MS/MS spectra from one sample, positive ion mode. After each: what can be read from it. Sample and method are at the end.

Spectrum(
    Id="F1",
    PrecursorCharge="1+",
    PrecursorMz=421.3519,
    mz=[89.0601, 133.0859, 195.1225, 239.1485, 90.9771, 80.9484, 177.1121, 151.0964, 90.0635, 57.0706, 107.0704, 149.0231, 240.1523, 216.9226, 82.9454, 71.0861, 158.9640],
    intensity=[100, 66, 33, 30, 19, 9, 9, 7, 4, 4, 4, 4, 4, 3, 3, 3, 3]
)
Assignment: Ion C23H49O6+, likely [M+H]+ of C23H48O6; structure open. Confidence 0.96. Retention 374 s.
Ranked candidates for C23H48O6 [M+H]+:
2-[2-[2-[2-(2-tridecoxyethoxy)ethoxy]ethoxy]ethoxy]ethanol, CCCCCCCCCCCCCOCCOCCOCCOCCOCCO 48%
other 52%
Peak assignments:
57.0706 C4H9+
107.0704 C4H11O3+
151.0964 C6H15O4+
195.1225 C8H19O5+
239.1485 C10H23O6+

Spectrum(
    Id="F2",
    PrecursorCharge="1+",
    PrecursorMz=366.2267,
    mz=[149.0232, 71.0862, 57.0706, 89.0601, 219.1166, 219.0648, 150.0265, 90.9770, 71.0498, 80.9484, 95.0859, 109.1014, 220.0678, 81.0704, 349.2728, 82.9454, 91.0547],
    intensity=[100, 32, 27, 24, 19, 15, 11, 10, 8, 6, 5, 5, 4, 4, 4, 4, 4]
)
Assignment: Ion C20H32NO5+, likely [M+NH4]+ of C20H28O5; structure open. Confidence 0.97. Retention 362 s.
Peak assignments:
57.0706 C4H9+
71.0498 C4H7O+
71.0862 C5H11+
95.0859 C7H11+
109.1014 C8H13+
149.0232 C8H5O3+
219.1166 C17H15+

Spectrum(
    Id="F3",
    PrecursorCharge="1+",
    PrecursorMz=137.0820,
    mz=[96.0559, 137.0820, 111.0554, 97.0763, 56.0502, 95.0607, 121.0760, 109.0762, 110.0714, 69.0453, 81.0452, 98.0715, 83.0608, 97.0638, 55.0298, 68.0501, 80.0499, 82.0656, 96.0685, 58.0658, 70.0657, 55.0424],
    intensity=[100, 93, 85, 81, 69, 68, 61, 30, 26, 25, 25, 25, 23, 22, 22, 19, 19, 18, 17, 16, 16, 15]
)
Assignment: Composition C6H9N4+; not identified further. Confidence 0.96. Retention 471 s.
Peak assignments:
55.0298 C2H3N2+ (C4H6N2 lost)
56.0502 C3H6N+ (C3H3N3 lost)
68.0501 C4H6N+ (C2H3N3 lost)
69.0453 C3H5N2+ (C3H4N2 lost)
70.0657 C4H8N+ (C2HN3 lost)
80.0499 C5H6N+ (CH3N3 lost)
81.0452 C4H5N2+ (C2H4N2 lost)
82.0656 C5H8N+ (CHN3 lost)
83.0608 C4H7N2+ (C2H2N2 lost)
95.0607 C5H7N2+ (CH2N2 lost)
96.0559 C4H6N3+ (C2H3N lost)
97.0763 C5H9N2+ (CN2 lost)
98.0715 C4H8N3+ (C2HN lost)
110.0714 C5H8N3+ (HCN lost)
137.0820 C6H9N4+ precursor

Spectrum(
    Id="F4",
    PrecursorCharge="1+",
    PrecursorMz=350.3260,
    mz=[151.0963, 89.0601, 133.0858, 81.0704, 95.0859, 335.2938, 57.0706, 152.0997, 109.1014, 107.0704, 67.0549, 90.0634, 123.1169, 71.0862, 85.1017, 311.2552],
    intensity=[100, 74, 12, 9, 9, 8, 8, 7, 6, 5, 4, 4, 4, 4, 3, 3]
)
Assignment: Ion C19H44NO4+, likely [M+NH4]+ of C19H40O4; structure open. Likely class: Organooxygen compounds. Confidence 0.93. Retention 378 s.
Ranked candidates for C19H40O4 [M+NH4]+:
2-[2-(2-tridecoxyethoxy)ethoxy]ethanol, CCCCCCCCCCCCCOCCOCCOCCO 50%
2-[2-(2-tridecan-2-yloxyethoxy)ethoxy]ethanol, CCCCCCCCCCCC(C)OCCOCCOCCO 9%
other 41%
Peak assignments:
57.0706 C4H9+
67.0549 C5H7+
81.0704 C6H9+
95.0859 C7H11+
107.0704 C4H11O3+
109.1014 C8H13+
123.1169 C9H15+
151.0963 C6H15O4+

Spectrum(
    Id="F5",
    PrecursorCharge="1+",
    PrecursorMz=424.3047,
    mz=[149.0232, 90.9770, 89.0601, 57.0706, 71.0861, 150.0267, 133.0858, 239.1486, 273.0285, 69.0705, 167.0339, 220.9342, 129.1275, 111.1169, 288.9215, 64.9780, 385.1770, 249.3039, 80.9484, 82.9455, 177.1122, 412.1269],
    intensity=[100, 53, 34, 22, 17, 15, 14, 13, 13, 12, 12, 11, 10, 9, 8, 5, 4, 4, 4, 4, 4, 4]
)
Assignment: Ion C24H42NO5+, likely [M+NH4]+ of C24H38O5; structure open. Likely class: Benzene and substituted derivatives. Confidence 0.95. Retention 378 s.
Peak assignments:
57.0706 C4H9+
69.0705 C5H9+
71.0861 C5H11+
111.1169 C8H15+
129.1275 C8H17O+
149.0232 C8H5O3+
167.0339 C8H7O4+

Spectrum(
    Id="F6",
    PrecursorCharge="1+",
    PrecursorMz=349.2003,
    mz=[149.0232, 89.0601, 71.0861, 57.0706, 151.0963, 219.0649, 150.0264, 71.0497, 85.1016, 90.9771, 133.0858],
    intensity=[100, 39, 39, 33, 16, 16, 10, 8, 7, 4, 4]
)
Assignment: Ion C20H29O5+, likely [M+H]+ of C20H28O5; structure open. Likely class: Benzene and substituted derivatives. Confidence 0.98. Retention 361 s.
Peak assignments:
57.0706 C4H9+
71.0497 C4H7O+
71.0861 C5H11+
85.1016 C6H13+
149.0232 C8H5O3+
151.0963 C6H15O4+
219.0649 C12H11O4+

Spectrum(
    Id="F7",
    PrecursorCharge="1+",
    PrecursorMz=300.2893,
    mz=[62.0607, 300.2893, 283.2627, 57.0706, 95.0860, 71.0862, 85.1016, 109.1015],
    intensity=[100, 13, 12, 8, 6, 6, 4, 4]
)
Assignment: [M+H]+ of Palmitoylethanolamide (C18H37NO2); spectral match. CCCCCCCCCCCCCCCC(=O)NCCO Lipid shorthand: NAE 16:0. Chain isomers are possible. Class: Organic acids and derivatives / Carboximidic acids and derivatives. Retention 366 s.
Peak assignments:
57.0706 C4H9+
62.0607 C2H8NO+
71.0862 C5H11+
85.1016 C6H13+
95.0860 C7H11+
109.1015 C8H13+
283.2627 C18H35O2+ (NH3 lost)
300.2893 C18H38NO2+ precursor

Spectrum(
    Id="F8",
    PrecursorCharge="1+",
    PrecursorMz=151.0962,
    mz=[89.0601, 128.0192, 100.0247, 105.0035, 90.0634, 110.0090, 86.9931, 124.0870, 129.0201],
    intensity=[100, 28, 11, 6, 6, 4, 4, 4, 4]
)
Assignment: Composition C6H15O4+; not identified further. Possibly formed in the source. Confidence 1.00. Retention 356 s.
Peak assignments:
89.0601 C4H9O2+ (C2H6O2 lost)

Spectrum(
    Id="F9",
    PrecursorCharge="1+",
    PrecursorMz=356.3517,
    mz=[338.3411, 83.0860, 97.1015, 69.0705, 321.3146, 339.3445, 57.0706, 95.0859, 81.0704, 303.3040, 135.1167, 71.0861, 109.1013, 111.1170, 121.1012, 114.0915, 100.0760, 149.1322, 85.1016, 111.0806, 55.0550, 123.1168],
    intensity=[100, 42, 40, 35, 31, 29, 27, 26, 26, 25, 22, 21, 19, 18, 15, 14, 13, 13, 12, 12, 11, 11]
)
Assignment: Ion C22H46NO2+, likely [M+H]+ of C22H45NO2; structure open. Likely class: Fatty Acyls. Confidence 0.92. Retention 387 s.
Peak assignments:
55.0550 C4H7+
57.0706 C4H9+
69.0705 C5H9+
71.0861 C5H11+
81.0704 C6H9+
83.0860 C6H11+
85.1016 C6H13+
95.0859 C7H11+
97.1015 C7H13+
100.0760 C5H10NO+
109.1013 C8H13+
111.0806 C7H11O+
111.1170 C8H15+
114.0915 C6H12NO+
121.1012 C9H13+
123.1168 C9H15+
135.1167 C10H15+
149.1322 C11H17+
303.3040 C22H39+ (2 H2O + NH3 lost)
321.3146 C22H41O+ (H2O + NH3 lost)
338.3411 C22H44NO+ (H2O lost)

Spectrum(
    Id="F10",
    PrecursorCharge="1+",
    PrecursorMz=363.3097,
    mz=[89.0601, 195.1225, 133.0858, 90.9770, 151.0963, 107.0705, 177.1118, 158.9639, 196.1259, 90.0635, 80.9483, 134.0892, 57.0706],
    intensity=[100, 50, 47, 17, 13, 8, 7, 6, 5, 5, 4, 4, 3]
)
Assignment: Ion C20H43O5+, likely [M+H]+ of C20H42O5; structure open. Likely class: Organooxygen compounds. Confidence 0.99. Retention 356 s.
Ranked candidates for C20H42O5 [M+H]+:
3,6,9,12-Tetraoxatetracosan-1-ol, CCCCCCCCCCCCOCCOCCOCCOCCO 30%
2-[2-[2-[2-(3-methylundecoxy)ethoxy]ethoxy]ethoxy]ethanol, CCCCCCCCC(C)CCOCCOCCOCCOCCO 3%
2-[2-[2-(2-dodecan-2-yloxyethoxy)ethoxy]ethoxy]ethanol, CCCCCCCCCCC(C)OCCOCCOCCOCCO 3%
other 64%
Peak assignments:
107.0705 C4H11O3+
151.0963 C6H15O4+
195.1225 C8H19O5+

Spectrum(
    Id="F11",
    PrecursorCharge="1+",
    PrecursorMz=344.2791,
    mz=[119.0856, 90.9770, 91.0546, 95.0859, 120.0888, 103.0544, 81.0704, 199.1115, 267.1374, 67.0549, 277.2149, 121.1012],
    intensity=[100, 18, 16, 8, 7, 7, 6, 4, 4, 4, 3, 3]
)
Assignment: Ion C19H38NO4+, likely [M+NH4]+ of C19H34O4; structure open. Confidence 0.92. Retention 352 s.
Peak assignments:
81.0704 C6H9+
91.0546 C7H7+
95.0859 C7H11+
103.0544 C8H7+
119.0856 C9H11+

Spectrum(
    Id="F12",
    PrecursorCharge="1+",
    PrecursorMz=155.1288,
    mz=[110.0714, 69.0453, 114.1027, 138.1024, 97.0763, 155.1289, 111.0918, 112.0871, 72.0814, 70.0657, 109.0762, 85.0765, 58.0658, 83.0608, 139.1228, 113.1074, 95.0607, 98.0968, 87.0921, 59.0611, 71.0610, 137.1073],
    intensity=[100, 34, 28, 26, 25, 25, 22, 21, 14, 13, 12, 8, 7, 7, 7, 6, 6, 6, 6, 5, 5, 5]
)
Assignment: Composition C7H15N4+; not identified further. Confidence 1.00. Retention 473 s.
Peak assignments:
58.0658 C3H8N+ (C4H7N3 lost)
59.0611 C2H7N2+ (C5H8N2 lost)
69.0453 C3H5N2+ (C4H10N2 lost)
70.0657 C4H8N+ (C3H7N3 lost)
71.0610 C3H7N2+ (C4H8N2 lost)
72.0814 C4H10N+ (C3H5N3 lost)
83.0608 C4H7N2+ (C3H8N2 lost)
85.0765 C4H9N2+ (C3H6N2 lost)
87.0921 C4H11N2+ (C3H4N2 lost)
95.0607 C5H7N2+ (C2H8N2 lost)
97.0763 C5H9N2+ (C2H6N2 lost)
98.0968 C6H12N+ (CH3N3 lost)
109.0762 C6H9N2+ (CH6N2 lost)
110.0714 C5H8N3+ (C2H7N lost)
111.0918 C6H11N2+ (CH4N2 lost)
112.0871 C5H10N3+ (C2H5N lost)
113.1074 C6H13N2+ (CH2N2 lost)
114.1027 C5H12N3+ (C2H3N lost)
138.1024 C7H12N3+ (NH3 lost)
155.1289 C7H15N4+ precursor

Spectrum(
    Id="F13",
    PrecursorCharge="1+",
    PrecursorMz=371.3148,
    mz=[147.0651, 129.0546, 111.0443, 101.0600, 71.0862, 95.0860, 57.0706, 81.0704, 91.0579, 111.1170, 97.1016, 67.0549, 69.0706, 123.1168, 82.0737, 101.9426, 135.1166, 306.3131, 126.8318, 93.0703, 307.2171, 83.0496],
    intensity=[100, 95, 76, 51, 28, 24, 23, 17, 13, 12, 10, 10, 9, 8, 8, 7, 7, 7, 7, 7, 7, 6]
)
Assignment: Formula C22H42O4, ion [M+H]+. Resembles Di(2-ethylhexyl) adipate (CCCCC(CC)COC(=O)CCCCC(=O)OCC(CC)CCCC) but not peak for peak; possibly an isomer. (Lipids and lipid-like molecules > Fatty Acyls). Retention 445 s.
Peak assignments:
57.0706 C4H9+
71.0862 C5H11+
83.0496 C5H7O+
101.0600 C5H9O2+
111.0443 C6H7O2+
129.0546 C6H9O3+
147.0651 C6H11O4+

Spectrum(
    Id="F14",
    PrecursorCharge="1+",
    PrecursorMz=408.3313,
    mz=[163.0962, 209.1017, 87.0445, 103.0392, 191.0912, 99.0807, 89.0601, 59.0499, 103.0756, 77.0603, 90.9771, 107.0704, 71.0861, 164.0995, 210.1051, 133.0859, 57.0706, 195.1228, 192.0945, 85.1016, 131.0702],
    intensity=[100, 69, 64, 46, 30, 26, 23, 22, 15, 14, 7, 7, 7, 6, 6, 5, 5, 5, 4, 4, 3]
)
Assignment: Ion C21H46NO6+, likely [M+NH4]+ of C21H42O6; structure open. Confidence 0.95. Retention 373 s.
Ranked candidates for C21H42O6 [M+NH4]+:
2-[2-[2-(2-tridecoxyethoxy)ethoxy]ethoxy]acetic acid, CCCCCCCCCCCCCOCCOCCOCCOCC(=O)O 30%
other 70%
Peak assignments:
57.0706 C4H9+
59.0499 C3H7O+
71.0861 C5H11+
77.0603 C3H9O2+
87.0445 C4H7O2+
99.0807 C6H11O+
103.0392 C4H7O3+
103.0756 C5H11O2+
107.0704 C4H11O3+
163.0962 C7H15O4+
191.0912 C8H15O5+
195.1228 C8H19O5+
209.1017 C8H17O6+

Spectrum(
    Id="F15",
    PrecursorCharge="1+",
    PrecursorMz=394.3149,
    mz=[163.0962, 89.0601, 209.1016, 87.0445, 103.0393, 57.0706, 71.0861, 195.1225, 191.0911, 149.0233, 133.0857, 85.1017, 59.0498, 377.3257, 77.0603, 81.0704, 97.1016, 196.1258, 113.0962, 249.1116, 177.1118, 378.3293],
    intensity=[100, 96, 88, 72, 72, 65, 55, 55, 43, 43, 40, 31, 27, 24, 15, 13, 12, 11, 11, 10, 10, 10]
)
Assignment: Ion C20H44NO6+, likely [M+NH4]+ of C20H40O6; structure open. Confidence 0.95. Retention 356 s.
Ranked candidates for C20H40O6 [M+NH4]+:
CCCCCCCCCCCCOC(=O)COCCOCCOCCO (in silico) 10%
2-[2-[2-(2-dodecoxyethoxy)ethoxy]ethoxy]acetic acid, CCCCCCCCCCCCOCCOCCOCCOCC(=O)O 4%
other 86%
Peak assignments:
57.0706 C4H9+
59.0498 C3H7O+
71.0861 C5H11+
77.0603 C3H9O2+
81.0704 C6H9+
85.1017 C6H13+
87.0445 C4H7O2+
89.0601 C4H9O2+
97.1016 C7H13+
103.0393 C4H7O3+
113.0962 C7H13O+
133.0857 C6H13O3+
163.0962 C7H15O4+
177.1118 C8H17O4+
191.0911 C8H15O5+
195.1225 C8H19O5+
209.1016 C8H17O6+

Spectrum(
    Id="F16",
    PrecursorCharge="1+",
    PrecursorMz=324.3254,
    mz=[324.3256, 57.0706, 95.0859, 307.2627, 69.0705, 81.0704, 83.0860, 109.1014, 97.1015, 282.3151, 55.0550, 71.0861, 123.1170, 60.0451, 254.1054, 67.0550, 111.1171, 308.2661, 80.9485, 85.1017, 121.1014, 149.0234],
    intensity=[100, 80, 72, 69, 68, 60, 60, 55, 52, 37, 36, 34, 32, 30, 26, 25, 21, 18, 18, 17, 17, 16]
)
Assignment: Composition C21H42NO+; not identified further. Confidence 0.93. Retention 347 s.
Peak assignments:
55.0550 C4H7+
57.0706 C4H9+
60.0451 C2H6NO+
67.0550 C5H7+
69.0705 C5H9+
71.0861 C5H11+
81.0704 C6H9+
83.0860 C6H11+
85.1017 C6H13+
95.0859 C7H11+
97.1015 C7H13+
109.1014 C8H13+
111.1171 C8H15+
121.1014 C9H13+
123.1170 C9H15+
282.3151 C19H40N+ (C2H2O lost)
324.3256 C21H42NO+ precursor

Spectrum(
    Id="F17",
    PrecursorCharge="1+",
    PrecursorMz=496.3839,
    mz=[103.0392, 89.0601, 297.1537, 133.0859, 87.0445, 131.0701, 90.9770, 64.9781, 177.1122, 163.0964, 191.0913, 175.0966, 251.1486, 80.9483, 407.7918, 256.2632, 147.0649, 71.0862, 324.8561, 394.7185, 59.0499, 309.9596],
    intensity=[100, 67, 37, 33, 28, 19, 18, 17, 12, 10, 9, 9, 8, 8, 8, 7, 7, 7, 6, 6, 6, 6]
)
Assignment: Ion C25H54NO8+, likely [M+NH4]+ of C25H50O8; structure open. Likely class: Carboxylic acids and derivatives. Confidence 0.92. Retention 372 s.
Ranked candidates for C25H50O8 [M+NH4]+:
CCCCCCCCCCCCCOCCOCCOCCOCCOCCOCC(=O)O 7%
CCCCCCCCCCCCCOC(=O)COCCOCCOCCOCCOCCO (in silico) 3%
other 90%
Peak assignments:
59.0499 C3H7O+
71.0862 C5H11+
87.0445 C4H7O2+
89.0601 C4H9O2+
103.0392 C4H7O3+
131.0701 C6H11O3+
133.0859 C6H13O3+
147.0649 C6H11O4+
163.0964 C7H15O4+
175.0966 C8H15O4+
177.1122 C8H17O4+
191.0913 C8H15O5+
251.1486 C11H23O6+
256.2632 C16H34NO+

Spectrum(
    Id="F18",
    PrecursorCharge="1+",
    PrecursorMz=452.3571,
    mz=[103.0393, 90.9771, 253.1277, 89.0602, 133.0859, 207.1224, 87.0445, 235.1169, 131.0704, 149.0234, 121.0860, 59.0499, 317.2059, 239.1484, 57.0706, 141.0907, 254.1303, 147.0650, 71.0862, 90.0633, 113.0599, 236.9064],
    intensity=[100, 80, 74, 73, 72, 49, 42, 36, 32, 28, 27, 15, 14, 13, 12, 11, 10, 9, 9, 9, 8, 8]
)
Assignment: Ion C23H50NO7+, likely [M+NH4]+ of C23H46O7; structure open. Confidence 0.90. Retention 373 s.
Peak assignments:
57.0706 C4H9+
59.0499 C3H7O+
71.0862 C5H11+
87.0445 C4H7O2+
89.0602 C4H9O2+
103.0393 C4H7O3+
113.0599 C6H9O2+
121.0860 C5H13O3+
131.0704 C6H11O3+
133.0859 C6H13O3+
141.0907 C8H13O2+
147.0650 C6H11O4+
207.1224 C9H19O5+
239.1484 C10H23O6+
253.1277 C10H21O7+

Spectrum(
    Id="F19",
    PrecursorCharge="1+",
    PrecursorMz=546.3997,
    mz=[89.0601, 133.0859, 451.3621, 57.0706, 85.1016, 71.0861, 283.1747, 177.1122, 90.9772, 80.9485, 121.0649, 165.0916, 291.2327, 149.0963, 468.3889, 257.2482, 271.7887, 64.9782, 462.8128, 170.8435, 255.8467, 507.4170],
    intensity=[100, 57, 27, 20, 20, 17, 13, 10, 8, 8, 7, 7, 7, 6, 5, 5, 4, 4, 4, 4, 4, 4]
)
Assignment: Ion C29H56NO8+, likely [M+NH4]+ of C29H52O8; structure open. Confidence 0.99. Retention 349 s.
Ranked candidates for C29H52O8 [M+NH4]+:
CCCCCCCCCc1ccc(OCCOCCOCCOCCOCCOCCOCCO)cc1 43%
CCCCCCCCCc1ccccc1OCCOCCOCCOCCOCCOCCOCCO 16%
other 41%
Peak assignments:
57.0706 C4H9+
71.0861 C5H11+
85.1016 C6H13+
121.0649 C8H9O+
149.0963 C10H13O+
165.0916 C10H13O2+
257.2482 C16H33O2+
283.1747 C12H27O7+
291.2327 C19H31O2+
451.3621 C24H51O7+ (C5H5NO lost)

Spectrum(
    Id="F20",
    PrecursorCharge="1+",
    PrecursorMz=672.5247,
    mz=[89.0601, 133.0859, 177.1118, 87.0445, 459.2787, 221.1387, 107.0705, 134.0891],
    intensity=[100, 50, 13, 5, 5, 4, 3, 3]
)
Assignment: Ion C34H74NO11+, likely [M+NH4]+ of C34H70O11; structure open. Likely class: Organooxygen compounds. Confidence 0.91. Retention 384 s.
Ranked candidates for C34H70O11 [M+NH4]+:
CCCCCCCCCCCCCCOCCOCCOCCOCCOCCOCCOCCOCCOCCOCCO 28%
CCCCCCCCCCCCC(C)OCCOCCOCCOCCOCCOCCOCCOCCOCCOCCO (in silico) 5%
other 67%
Peak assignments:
87.0445 C4H7O2+
89.0601 C4H9O2+
133.0859 C6H13O3+
177.1118 C8H17O4+

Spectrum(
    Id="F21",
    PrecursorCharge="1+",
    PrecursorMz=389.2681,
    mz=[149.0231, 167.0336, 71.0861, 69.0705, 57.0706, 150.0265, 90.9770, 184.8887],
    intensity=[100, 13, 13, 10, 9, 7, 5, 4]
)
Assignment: Composition C24H37O4+; not identified further. Confidence 1.00. Retention 401 s.
Peak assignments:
57.0706 C4H9+
69.0705 C5H9+
71.0861 C5H11+
149.0231 C8H5O3+
167.0336 C8H7O4+

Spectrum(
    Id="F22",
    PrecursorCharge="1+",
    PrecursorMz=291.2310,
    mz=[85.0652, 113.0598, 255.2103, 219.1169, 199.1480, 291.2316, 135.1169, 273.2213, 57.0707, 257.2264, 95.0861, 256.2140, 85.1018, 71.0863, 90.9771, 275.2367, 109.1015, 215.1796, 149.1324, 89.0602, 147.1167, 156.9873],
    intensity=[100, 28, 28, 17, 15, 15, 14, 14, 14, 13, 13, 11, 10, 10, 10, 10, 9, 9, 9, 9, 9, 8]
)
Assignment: Composition C19H31O2+; not identified further. Confidence 0.99. Retention 355 s.
Peak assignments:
57.0707 C4H9+
71.0863 C5H11+
85.0652 C5H9O+
85.1018 C6H13+
95.0861 C7H11+
109.1015 C8H13+
113.0598 C6H9O2+
135.1169 C10H15+
147.1167 C11H15+
149.1324 C11H17+
215.1796 C16H23+ (C3H8O2 lost)
255.2103 C19H27+ (2 H2O lost)
273.2213 C19H29O+ (H2O lost)
291.2316 C19H31O2+ precursor

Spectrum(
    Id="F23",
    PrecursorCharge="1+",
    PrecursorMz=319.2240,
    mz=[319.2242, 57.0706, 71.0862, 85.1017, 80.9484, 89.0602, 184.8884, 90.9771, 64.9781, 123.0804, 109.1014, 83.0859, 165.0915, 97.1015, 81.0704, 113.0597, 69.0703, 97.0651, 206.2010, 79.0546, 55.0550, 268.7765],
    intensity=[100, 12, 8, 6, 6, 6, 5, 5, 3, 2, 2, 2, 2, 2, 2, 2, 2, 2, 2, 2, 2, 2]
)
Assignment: Composition C18H32NaO3+; not identified further. This ion alone may not settle the call. Confidence 0.97. Retention 346 s.
Peak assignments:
55.0550 C4H7+
57.0706 C4H9+
69.0703 C5H9+
71.0862 C5H11+
79.0546 C6H7+
81.0704 C6H9+
83.0859 C6H11+
85.1017 C6H13+
97.0651 C6H9O+
97.1015 C7H13+
109.1014 C8H13+
113.0597 C6H9O2+
123.0804 C8H11O+
165.0915 C10H13O2+
319.2242 C18H32NaO3+ precursor

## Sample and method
MS platform: Q Exactive
Sample: run type: blank
Project: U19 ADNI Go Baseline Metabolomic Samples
